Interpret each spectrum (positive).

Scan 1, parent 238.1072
238.1063 349 precursor
196.1444 73
192.1016 999 C11H14NO2+ (CH2O2 lost)
179.0699 48 C10H11O3+ (C2H5NO lost)
178.0860 251 C10H12NO2+ (C2H4O2 lost)
174.0912 44 C11H12NO+ (CH2O2 + H2O lost)
146.0960 77 C10H12N+ (C2H4O4 lost)
138.0526 65
132.0806 144 C9H10N+
120.0808 25
107.0494 22
72.0810 31
71.0852 20
68.0870 82
What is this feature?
Ion C12H16NO4+, likely [M+H]+ of C12H15NO4; structure open. Class: Carboxylic acids and derivatives. (p = 0.97). Eluted at 115 s.
Structure candidates for C12H15NO4 [M+H]+, most likely first: 22% 2-(2-carboxyethylamino)-3-phenylpropanoic acid, O=C(O)CCNC(Cc1ccccc1)C(=O)O (in silico); 78% not listed

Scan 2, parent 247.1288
247.1282 492 precursor
229.1186 179 C10H17N2O4+ (H2O lost)
224.9269 30
212.0915 305 C10H14NO4+ (H2O + NH3 lost)
212.0296 25
201.1231 999 C9H17N2O3+ (CH2O2 lost)
188.0998 24
187.1076 222 C8H15N2O3+ (C2H4O2 lost)
184.0960 41 C9H14NO3+ (CH5NO2 lost)
183.1121 107 C9H15N2O2+ (CH2O2 + H2O lost)
166.0861 184 C9H12NO2+ (CH7NO3 lost)
155.1176 35
141.1019 96 C7H13N2O+
132.1018 988 C6H14NO2+
88.0396 409 C3H6NO2+
86.0968 634 C5H12N+
74.0241 46 C2H4NO2+
70.0293 133 C3H4NO+
Best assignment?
Ion C10H19N2O5+, likely [M+H]+ of C10H18N2O5; structure open. (p = 0.95). Eluted at 122 s.
Structure candidates for C10H18N2O5 [M+H]+, most likely first: 43% beta-Aspartylleucine, CC(C)CC(NC(=O)CC(N)C(=O)O)C(=O)O; 3% Asp-Ile, CCC(C)C(NC(=O)C(N)CC(=O)O)C(=O)O; 54% not listed

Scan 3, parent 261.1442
261.1447 444 precursor
244.1174 191 C11H18NO5+ (NH3 lost)
198.1122 160 C10H16NO3+ (CH5NO2 lost)
148.0605 23
132.1018 999 C6H14NO2+
130.0499 114 C5H8NO3+
102.0554 48 C4H8NO2+
86.0968 879 C5H12N+
84.0448 150 C4H6NO+
Identity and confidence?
[M+H]+, C11H20N2O5, CC(C)CC(NC(=O)CCC(N)C(=O)O)C(=O)O, gamma-Glutamylleucine [level 2] Isomers are not excluded. (Organic acids and derivatives > Carboxylic acids and derivatives). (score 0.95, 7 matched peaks). Eluted at 139 s.

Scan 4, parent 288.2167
288.2164 999 precursor
282.8829 10
264.8718 14
229.1430 154 C12H21O4+ (C3H9N lost)
226.8935 7
211.1325 63 C12H19O3+ (C3H11NO lost)
167.1062 21
149.0960 7
143.1066 166 C8H15O2+
139.1116 11
139.0750 49 C8H11O2+
125.0961 86 C8H13O+
123.1169 25 C9H15+
121.1013 20 C9H13+
115.0752 10
107.0858 25 C8H11+
89.0235 8
87.0444 281 C4H7O2+
Which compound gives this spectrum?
Composition C15H30NO4+; not identified further. Class: Organonitrogen compounds. (p = 0.99). Eluted at 143 s.

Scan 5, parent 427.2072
427.2069 926 precursor
409.1965 241 C20H29N2O7+ (H2O lost)
391.1860 140 C20H27N2O6+ (2 H2O lost)
373.1777 86
343.1645 651 C19H23N2O4+ (CH8O4 lost)
277.1551 21
265.1537 67
248.1277 60 C14H18NO3+
246.1121 43 C14H16NO3+
215.1389 31
197.1283 44 C10H17N2O2+
180.1015 24
177.0544 999 C10H9O3+
167.1177 105 C9H15N2O+
68.9240 36
What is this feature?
Ion C20H31N2O8+, likely [M+H]+ of C20H30N2O8; structure open. (p = 0.97). Eluted at 147 s.
Structure candidates for C20H30N2O8 [M+H]+, most likely first: 22% COc1cc(C=CC(=O)NCCCCNCC(=O)C(O)C(O)C(O)CO)ccc1O (in silico); 78% not listed

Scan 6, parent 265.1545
265.1542 429 precursor
248.1275 106 C14H18NO3+ (NH3 lost)
177.0544 999 C10H9O3+ feruloyl acylium
145.0281 23 C9H5O2+
115.0866 27 C5H11N2O+
89.1077 65 C4H13N2+
72.0813 39 C4H10N+
Which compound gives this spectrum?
[M+H]+ of Feruloylputrescine (C14H20N2O3); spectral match. COc1cc(C=CC(=O)NCCCCN)ccc1O A positional isomer or stereoisomer could give the same spectrum. Class: Phenylpropanoids and polyketides > Cinnamic acids and derivatives. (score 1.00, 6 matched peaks). Eluted at 155 s.

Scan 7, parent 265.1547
265.1546 507 precursor
248.1275 139 C14H18NO3+ (NH3 lost)
177.0544 999 C10H9O3+ feruloyl acylium
120.0808 294
115.0866 27 C5H11N2O+
89.1078 22 C4H13N2+
72.0812 42 C4H10N+
What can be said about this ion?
[M+H]+, C14H20N2O3, COc1cc(C=CC(=O)NCCCCN)ccc1O, Feruloylputrescine [level 2] Isomers are not excluded. Compound class: Phenylpropanoids and polyketides / Cinnamic acids and derivatives. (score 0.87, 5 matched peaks). Eluted at 195 s.

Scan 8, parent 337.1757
337.1753 999 precursor
277.1544 23
248.1279 51 C14H18NO3+ (C3H7NO2 lost)
187.1073 15
177.0544 669 C10H9O3+
161.1283 157 C7H17N2O2+
145.0281 21
144.1017 53 C7H14NO2+
72.0812 32 C4H10N+
What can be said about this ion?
Ion C17H25N2O5+, likely [M+H]+ of C17H24N2O5; structure open. (p = 0.98). Eluted at 202 s.

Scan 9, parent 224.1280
224.1278 999 precursor
200.9721 145
177.9561 39
165.0544 465 C9H9O3+ (C3H9N lost)
159.9692 19
156.9827 29
155.9746 46
153.9589 29
121.0647 38 C8H9O+
104.1072 853 C5H14NO+
93.0701 23
60.0814 20
58.0657 37 C3H8N+
What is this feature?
Ion C12H18NO3+, likely [M]+ of C12H18NO3; structure open. Class: Benzene and substituted derivatives. (p = 0.92). Eluted at 269 s.
Structure candidates for C12H18NO3 [M]+, most likely first: 18% 2-(2-hydroxybenzoyl)oxyethyl-trimethylazanium, C[N+](C)(C)CCOC(=O)c1ccccc1O (in silico); 82% not listed

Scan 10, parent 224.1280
224.1279 999 precursor
200.9721 172
177.9560 49
165.0544 443 C9H9O3+ (C3H9N lost)
159.9686 29
156.9826 29
155.9746 55
153.9591 39
141.9587 24
121.0648 31 C8H9O+
104.1072 745 C5H14NO+
93.0701 26
68.0315 17
60.0814 22
58.0657 38 C3H8N+
Annotation?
Ion C12H18NO3+, likely [M]+ of C12H18NO3; structure open. Class: Benzene and substituted derivatives. (p = 0.92). Eluted at 280 s.
Structure candidates for C12H18NO3 [M]+, most likely first: 18% 2-(2-hydroxybenzoyl)oxyethyl-trimethylazanium, C[N+](C)(C)CCOC(=O)c1ccccc1O (in silico); 82% not listed

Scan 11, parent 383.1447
366.1171 599
348.1068 735 C17H18NO7+ (H2O + NH3 lost)
330.0966 113 C17H16NO6+ (2 H2O + NH3 lost)
320.1120 233 C16H18NO6+ (CH5NO2 lost)
304.0788 33
302.1021 109 C16H16NO5+ (CH7NO3 lost)
272.0905 102
271.7202 42
260.0908 137 C14H14NO4+
212.0694 41
190.0860 999 C11H12NO2+
172.0751 386 C11H10NO+
154.0646 70 C11H8N+
130.0651 181 C9H8N+
118.0652 112 C8H8N+
110.0224 35
68.0301 51
68.0263 80
What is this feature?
Ion C17H23N2O8+, likely [M+NH4]+ of C17H19NO8; structure open. (p = 0.99). Eluted at 280 s.

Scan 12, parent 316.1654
316.1652 923 precursor
247.1072 64 C13H15N2O3+ (C4H7N lost)
229.0972 42 C13H13N2O2+ (C4H9NO lost)
205.0971 78 C11H13N2O2+
201.1020 123 C12H13N2O+
188.0708 69 C11H10NO2+
136.0619 32
130.0649 32
112.0759 35
70.0657 999 C4H8N+
Best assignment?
Ion C17H22N3O3+, likely [M+H]+ of C17H21N3O3; structure open. Class: Carboxylic acids and derivatives. (p = 0.98). Eluted at 331 s.
Structure candidates for C17H21N3O3 [M+H]+, most likely first: 20% O=C(CC1CCCN1)NC(Cc1c[nH]c2ccccc12)C(=O)O (in silico); 80% not listed

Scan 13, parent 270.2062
270.2058 999 precursor
211.1326 856 C12H19O3+ (C3H9N lost)
193.1221 493 C12H17O2+ (C3H11NO lost)
149.0958 45
121.1013 62 C9H13+
113.0598 148 C6H9O2+
107.0857 17
101.0598 31
93.0702 25
87.0444 62 C4H7O2+
73.0289 57 C3H5O2+
What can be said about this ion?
Ion C15H28NO3+, likely [M]+ of C15H28NO3; structure open. (p = 0.85). Eluted at 372 s.

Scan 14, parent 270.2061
270.2059 999 precursor
247.0258 60
211.1326 856 C12H19O3+ (C3H9N lost)
193.1220 72 C12H17O2+ (C3H11NO lost)
181.1219 40 C11H17O2+ (C4H11NO lost)
167.1068 45 C10H15O2+
149.0960 67
123.1168 30
121.1012 179 C9H13+
113.0598 27
109.0648 20
89.0237 28
81.0703 73 C6H9+
73.0289 202 C3H5O2+
What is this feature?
Ion C15H28NO3+, likely [M]+ of C15H28NO3; structure open. (p = 0.82). Eluted at 388 s.

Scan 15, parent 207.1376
207.1376 999 precursor
189.1272 369 C13H17O+ (H2O lost)
165.1271 160 C11H17O+ (C2H2O lost)
161.1322 271 C12H17+ (CH2O2 lost)
151.1481 82 C11H19+ (C2O2 lost)
151.0752 80 C9H11O2+ (C4H8 lost)
149.0959 415 C10H13O+ (C3H6O lost)
147.1167 163 C11H15+ (C2H4O2 lost)
135.1167 123 C10H15+ (C3H4O2 lost)
123.1166 73 C9H15+ (C4H4O2 lost)
123.0805 812 C8H11O+ (C5H8O lost)
121.1010 110 C9H13+ (C4H6O2 lost)
119.0855 153 C9H11+ (C4H8O2 lost)
115.9642 106
113.0600 175 C6H9O2+ (C7H10 lost)
107.0858 144 C8H11+
95.0858 716 C7H11+
85.0652 168 C5H9O+
What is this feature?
Composition C13H19O2+; not identified further. (p = 1.00). Eluted at 392 s.

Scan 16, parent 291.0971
291.0970 146 precursor
273.0865 244 C14H13N2O4+ (H2O lost)
255.0764 34 C14H11N2O3+ (2 H2O lost)
245.0917 999 C13H13N2O3+ (CH2O2 lost)
229.0970 30 C13H13N2O2+ (CH2O3 lost)
227.0812 372 C13H11N2O2+ (CH2O2 + H2O lost)
205.0971 21 C11H13N2O2+ (C3H2O3 lost)
201.1020 112 C12H13N2O+ (C2H2O4 lost)
200.0699 38
188.0703 305 C11H10NO2+
187.0863 34
185.0709 92
184.0757 85
174.0397 21 C6H8NO5+
170.0599 37
159.0915 171 C10H11N2+
130.0650 407 C9H8N+
What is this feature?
C14H14N2O5, [M+H]+: Malonyltryptophan or an isomer (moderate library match). O=C(O)CC(=O)NC(Cc1c[nH]c2ccccc12)C(=O)O. (Organic acids and derivatives / Carboxylic acids and derivatives). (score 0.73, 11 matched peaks). Eluted at 414 s.

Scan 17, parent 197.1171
197.1170 999 precursor
179.1064 528 C11H15O2+ (H2O lost)
161.0959 91 C11H13O+ (2 H2O lost)
151.1114 13 C10H15O+ (CH2O2 lost)
135.1167 263 C10H15+ (CH2O3 lost)
133.1011 53 C10H13+ (CH2O2 + H2O lost)
121.0649 13 C8H9O+ (C3H8O2 lost)
107.0857 86 C8H11+ (C3H6O3 lost)
93.0702 15 C7H9+
Best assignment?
[M+H]+, C11H16O3, CC1(C)CC(O)CC2(C)OC(=O)C=C12, Loliolide [level 2]. Compound class: Benzofurans. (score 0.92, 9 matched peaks). Eluted at 440 s.

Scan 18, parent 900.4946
900.4934 999 precursor
882.4819 89
825.4199 38
386.9981 31
326.2248 35 C22H30O2+•
271.2047 34
267.1744 30 C19H23O+
256.7361 35
253.1949 89 C19H25+
147.0658 52 C6H11O4+
145.0495 38 C6H9O4+
129.0548 130 C6H9O3+
99.8835 30
85.0289 245 C4H5O2+
71.0497 97 C4H7O+
Annotation?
Composition C45H74NO17+; not identified further. Class: Steroids and steroid derivatives. (p = 0.96). Eluted at 449 s.

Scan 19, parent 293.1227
293.1207 333 precursor
275.2008 210
275.1124 169 C12H19O7+ (H2O lost)
257.1014 137 C12H17O6+ (2 H2O lost)
239.0912 242 C12H15O5+ (3 H2O lost)
201.0757 128 C9H13O5+ (C3H8O3 lost)
171.0648 151 C8H11O4+
153.0547 239 C8H9O3+
147.0649 262 C6H11O4+
129.0547 569 C6H9O3+
111.0443 261 C6H7O2+
99.0442 78 C5H7O2+
95.0494 84 C6H7O+
85.0288 999 C4H5O2+
83.0495 117 C5H7O+
75.0446 113 C3H7O2+
71.0497 226 C4H7O+
57.0341 84 C3H5O+
Annotation?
Composition C12H21O8+; not identified further. (p = 1.00). Eluted at 510 s.

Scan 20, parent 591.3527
573.3395 60
433.2579 135 C25H37O6+
429.2991 652 C27H41O4+
411.2895 340 C27H39O3+
393.2784 96 C27H37O2+
271.2052 999 C19H27O+
269.1891 116 C19H25O+
255.2091 51
253.1948 601 C19H25+
171.1171 51 C13H15+
157.1010 105 C12H13+
147.1171 63 C11H15+
121.1012 64 C9H13+
109.1015 67 C8H13+
107.0860 43 C8H11+
85.0289 72 C4H5O2+
67.8905 85
67.8866 87
What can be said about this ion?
Composition C33H51O9+; not identified further. Class: Steroids and steroid derivatives. (p = 1.00). Eluted at 535 s.

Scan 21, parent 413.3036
395.2948 26
271.2052 999 C19H27O+
253.1947 281 C19H25+
159.1168 42 C12H15+
157.1006 50 C12H13+
147.1174 38
133.1015 28
121.1011 51 C9H13+
109.1014 42 C8H13+
107.0859 27
85.0653 76 C5H9O+
67.9361 45
Annotation?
Composition C27H41O3+; not identified further. Class: Steroids and steroid derivatives. (p = 1.00). Eluted at 538 s.
Structure candidates for C27H40O3 [M+H]+, most likely first: 24% C=C1CCC2(OC1)OC1CC3C4CC=C5CCCC(O)C5(C)C4CCC3(C)C1C2C; 19% Episceptrumgenin, C=C1CCC2(OC1)OC1CC3C4CC=C5CC(O)CCC5(C)C4CCC3(C)C1C2C; 57% not listed

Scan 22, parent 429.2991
429.2993 496 precursor
411.2881 248
393.2751 52
371.2555 27
353.2472 30
271.2053 999 C19H27O+
269.1895 238 C19H25O+
253.1949 348 C19H25+
251.1788 62 C19H23+
175.1113 35
159.1167 51 C12H15+
157.1011 78 C12H13+
147.1163 50 C11H15+
133.1011 29
121.1010 61 C9H13+
109.1012 46 C8H13+
107.0853 37
68.0404 42
Which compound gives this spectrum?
Composition C27H41O4+; not identified further. Class: Steroids and steroid derivatives. (p = 1.00). Eluted at 547 s.

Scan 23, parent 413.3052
413.3043 706 precursor
395.2939 116 C27H39O2+ (H2O lost)
355.2660 30
322.9653 27
271.2052 999 C19H27O+
253.1947 493 C19H25+
202.8116 27
196.0123 29
171.1168 28
159.1164 47 C12H15+
157.1005 80 C12H13+
147.1156 39
133.1014 38
121.1007 72 C9H13+
109.1011 55 C8H13+
107.0857 31
85.0651 89 C5H9O+
67.9375 89
Best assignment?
Composition C27H41O3+; not identified further. Class: Steroids and steroid derivatives. (p = 1.00). Eluted at 551 s.

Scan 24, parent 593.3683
593.3696 291 precursor
575.3582 209 C33H51O8+ (H2O lost)
433.2581 86 C25H37O6+
431.3149 999 C27H43O4+
413.3044 371 C27H41O3+
395.2942 35
355.2623 121 C24H35O2+
271.2054 774 C19H27O+
253.1947 431 C19H25+
159.1166 34
157.1012 75 C12H13+
147.1164 42 C11H15+
145.0494 39
127.0387 49 C6H7O3+
121.1010 56 C9H13+
113.0600 56 C6H9O2+
109.1011 47 C8H13+
85.0288 105 C4H5O2+
Identity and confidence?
Composition C33H53O9+; not identified further. Class: Steroids and steroid derivatives. (p = 1.00). Eluted at 552 s.

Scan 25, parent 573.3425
573.3406 49 precursor
420.4190 32
420.3468 27
411.2891 720 C27H39O3+
411.2375 55 C22H35O7+
393.2783 247 C27H37O2+
375.2669 35
335.2370 58 C24H31O+
310.1936 27
269.1895 45 C19H25O+
253.1940 38
251.1792 999 C19H23+
242.9770 26
85.0288 70 C4H5O2+
What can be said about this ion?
Composition C33H49O8+; not identified further. (p = 0.98). Eluted at 553 s.

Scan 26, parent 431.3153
431.3151 844 precursor
413.3045 527 C27H41O3+ (H2O lost)
395.2926 31
355.2638 98 C24H35O2+ (C3H8O2 lost)
271.2053 999 C19H27O+
253.1949 299 C19H25+
171.1168 20
159.1165 30
157.1012 48 C12H13+
147.1163 44 C11H15+
145.1009 22
143.1069 23
121.1014 49 C9H13+
113.0597 77 C6H9O2+
109.1014 31
107.0858 44 C8H11+
96.9949 28
85.0650 24
Identity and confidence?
Composition C27H43O4+; not identified further. Class: Steroids and steroid derivatives. (p = 1.00). Eluted at 568 s.

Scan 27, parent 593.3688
593.3689 446 precursor
575.3574 331 C33H51O8+ (H2O lost)
433.2566 132
431.3149 981 C27H43O4+
413.3044 367 C27H41O3+
395.2931 51
355.2629 118 C24H35O2+
271.2052 999 C19H27O+
253.1948 738 C19H25+
159.1167 52 C12H15+
157.1011 123 C12H13+
147.1167 72 C11H15+
145.0492 65 C6H9O4+
127.0389 54 C6H7O3+
121.1012 78 C9H13+
113.0600 86 C6H9O2+
107.0858 69 C8H11+
85.0288 174 C4H5O2+
What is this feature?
Composition C33H53O9+; not identified further. Class: Steroids and steroid derivatives. (p = 1.00). Eluted at 574 s.

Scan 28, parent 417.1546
417.1533 999 precursor
399.1431 36 C22H23O7+ (H2O lost)
387.1435 112 C21H23O7+ (CH2O lost)
385.1275 38 C21H21O7+ (CH4O lost)
357.1343 29 C20H21O6+ (C2H4O2 lost)
263.0904 100
235.0957 67 C13H15O4+
233.0803 105 C13H13O4+
219.1005 18
209.0810 19
205.0857 56 C12H13O3+
195.0645 20
191.0701 587 C11H11O3+
181.0493 501 C9H9O4+
173.0599 123 C11H9O2+
167.0701 621 C9H11O3+
163.0753 26 C10H11O2+
131.0490 29 C9H7O+
Annotation?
Composition C22H25O8+; not identified further. Class: Furanoid lignans. (p = 1.00). Eluted at 579 s.

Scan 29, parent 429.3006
429.2997 351 precursor
411.2890 74 C27H39O3+ (H2O lost)
393.2777 33
271.2053 999 C19H27O+
253.1947 355 C19H25+
175.1111 23
159.1165 33
157.1009 51 C12H13+
147.1166 39
145.1001 23
121.1011 55 C9H13+
109.1016 31
107.0852 31
Annotation?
Composition C27H41O4+; not identified further. Class: Steroids and steroid derivatives. (p = 1.00). Eluted at 580 s.

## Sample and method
Source: Solanum pseudoquina
Mass spectrometer: Q Exactive Plus
Preparation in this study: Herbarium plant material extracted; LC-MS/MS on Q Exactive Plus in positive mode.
Sample: method: positive mode, Q Exactive Plus; material: herbarium plant specimen
Dataset: RFA Herbarium Solanum samples 2018
Repository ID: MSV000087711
